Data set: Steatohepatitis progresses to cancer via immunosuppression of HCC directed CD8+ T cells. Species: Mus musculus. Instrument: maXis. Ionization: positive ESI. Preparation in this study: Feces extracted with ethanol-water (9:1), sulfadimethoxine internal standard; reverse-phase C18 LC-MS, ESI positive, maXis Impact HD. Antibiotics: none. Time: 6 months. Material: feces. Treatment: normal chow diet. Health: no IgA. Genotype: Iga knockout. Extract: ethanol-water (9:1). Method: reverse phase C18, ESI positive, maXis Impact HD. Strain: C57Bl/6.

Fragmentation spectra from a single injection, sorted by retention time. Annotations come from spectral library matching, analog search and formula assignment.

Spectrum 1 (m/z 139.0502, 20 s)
strong (>30%): 139.050 [C6H7N2O2+ precursor]
medium (5-30%): 121.039 [C6H5N2O+]
weak (<5%): 122.023 [C6H4NO2+] 122.043 95.058 137.049 121.006 93.045 108.097
Annotation: Ion C6H7N2O2+, likely [M+H]+ of C6H6N2O2; structure open. Confidence 0.98.
Possible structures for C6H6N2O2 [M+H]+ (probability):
Urocanic acid, O=C(O)C=Cc1cnc[nH]1, p=0.48
2-aminonicotinic acid, Nc1ncccc1C(=O)O, p=0.05
4-aminonicotinic acid, Nc1ccncc1C(=O)O, p=0.03
not listed, p=0.44

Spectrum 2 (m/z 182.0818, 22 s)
strong (>30%): 182.082 [C9H12NO3+ precursor] 136.075 [C8H10NO+] 165.056
medium (5-30%): 123.044 [C7H7O2+] 119.049 [C8H7O+] 147.043 [C9H7O2+] 166.054 137.079
weak (<5%): 159.972 148.046
Annotation: C9H11NO3, seen as [M+H]+. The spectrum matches Tyrosine, NC(Cc1ccc(O)cc1)C(=O)O (MSI level 2). Class: Organic acids and derivatives > Carboxylic acids and derivatives.

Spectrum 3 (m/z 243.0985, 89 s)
strong (>30%): 127.050 [C5H7N2O2+]
medium (5-30%): 117.055 [C5H9O3+] 173.986 128.054 114.065 99.041 114.091 [C6H12NO+]
weak (<5%): 121.070 224.057 239.063
Annotation: Ion C10H15N2O5+, likely [M+H]+ of C10H14N2O5; structure open. Confidence 0.90.
Possible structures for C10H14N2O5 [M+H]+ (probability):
Thymidine, Cc1cn(C2CC(O)C(CO)O2)c(=O)[nH]c1=O, p=0.26
Cc1cn(CC2COC(CO)O2)c(=O)[nH]c1=O, p=0.06
not listed, p=0.68

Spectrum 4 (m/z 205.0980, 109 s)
strong (>30%): 188.071 [C11H10NO2+]
medium (5-30%): 205.098 [C11H13N2O2+ precursor] 146.060 [C9H8NO+] 189.074 144.081 [C10H10N+] 118.064 [C8H8N+] 159.092 [C10H11N2+]
weak (<5%): 132.080 [C9H10N+] 143.073 170.060 [C11H8NO+]
Annotation: Level 2: Tryptophan | C11H12N2O2 | [M+H]+ | NC(Cc1c[nH]c2ccccc12)C(=O)O The isomer O=C(O)CNCc1c[nH]c2ccccc12 fits about as well. Class: Organoheterocyclic compounds / Indoles and derivatives.

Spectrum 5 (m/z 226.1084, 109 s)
strong (>30%): 226.108 [C11H16NO4+ precursor]
medium (5-30%): 126.055 [C6H8NO2+]
weak (<5%): 208.098 127.038 [C6H7O3+] 101.060 [C5H9O2+] 179.121 182.089 116.070 [C5H10NO2+] 161.111 207.116
Annotation: Composition C11H16NO4+; not identified further. Confidence 0.98.

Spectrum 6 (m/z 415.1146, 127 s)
strong (>30%): 162.055 [C9H8NO2+] 208.061 [C10H10NO4+]
medium (5-30%): 190.051 163.059 209.064
weak (<5%): 144.045
Annotation: Composition C20H19N2O8+; not identified further. Confidence 0.98.

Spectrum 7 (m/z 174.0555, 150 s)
strong (>30%): 146.060 [C9H8NO+]
medium (5-30%): 128.049 [C9H6N+] 147.063 174.056 [C10H8NO2+ precursor]
weak (<5%): 132.045
Annotation: Ion C10H8NO2+, likely [M+H]+ of C10H7NO2; structure open. Confidence 0.97.
Possible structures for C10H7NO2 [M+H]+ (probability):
2-quinolinecarboxylic acid, O=C(O)c1ccc2ccccc2n1, p=0.42
not listed, p=0.58

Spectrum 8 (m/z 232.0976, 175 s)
strong (>30%): 186.092 [C12H12NO+]
medium (5-30%): 191.085 216.100 130.066 [C9H8N+] 187.090 232.095 [C13H14NO3+ precursor] 217.103 173.072 208.133 149.060 [C9H9O2+]
Annotation: Composition C13H14NO3+; not identified further. Confidence 0.95.
